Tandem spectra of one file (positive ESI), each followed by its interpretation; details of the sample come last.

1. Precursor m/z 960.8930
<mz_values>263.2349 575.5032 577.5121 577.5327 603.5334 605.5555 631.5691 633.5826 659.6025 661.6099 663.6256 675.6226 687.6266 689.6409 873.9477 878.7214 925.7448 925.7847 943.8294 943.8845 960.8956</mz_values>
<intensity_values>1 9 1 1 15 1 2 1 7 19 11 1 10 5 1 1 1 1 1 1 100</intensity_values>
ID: Ion formula C61H118NO6+; adduct and structure open. Estimated probability 1.00. Observed at 11.3 min.
Peaks:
  960.8956 precursor
  689.6409 C45H85O4+
  687.6266 C45H83O4+
  663.6256 C43H83O4+
  661.6099 C43H81O4+
  633.5826 C41H77O4+
  631.5691 C41H75O4+
  603.5334 C39H71O4+
  575.5032 C37H67O4+

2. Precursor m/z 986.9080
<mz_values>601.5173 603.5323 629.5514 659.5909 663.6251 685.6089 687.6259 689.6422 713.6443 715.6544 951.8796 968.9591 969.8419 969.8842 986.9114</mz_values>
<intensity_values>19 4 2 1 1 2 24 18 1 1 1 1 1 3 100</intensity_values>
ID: triacylglycerol; TG 60:3; C63H116O6; [M+NH4]+. Only the total of carbons and double bonds is known. Observed at 11.3 min.
Peaks:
  986.9114 precursor
  969.8842 C63H117O6+
  689.6422 C45H85O4+
  687.6259 C45H83O4+
  663.6251 C43H83O4+
  629.5514 C41H73O4+
  603.5323 C39H71O4+
  601.5173 C39H69O4+

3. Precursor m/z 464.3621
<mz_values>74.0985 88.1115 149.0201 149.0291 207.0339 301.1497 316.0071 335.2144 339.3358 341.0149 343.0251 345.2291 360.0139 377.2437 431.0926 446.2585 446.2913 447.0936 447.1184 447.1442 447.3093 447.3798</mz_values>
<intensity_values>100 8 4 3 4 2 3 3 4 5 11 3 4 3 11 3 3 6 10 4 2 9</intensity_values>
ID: No annotation. Observed at 11.2 min.

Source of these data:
Sample origin: Mus musculus
Treatment: high-fat diet plus streptozotocin
Strain: C57BL/6
Material: dorsal root ganglia
Time: 24 weeks of age
Dataset: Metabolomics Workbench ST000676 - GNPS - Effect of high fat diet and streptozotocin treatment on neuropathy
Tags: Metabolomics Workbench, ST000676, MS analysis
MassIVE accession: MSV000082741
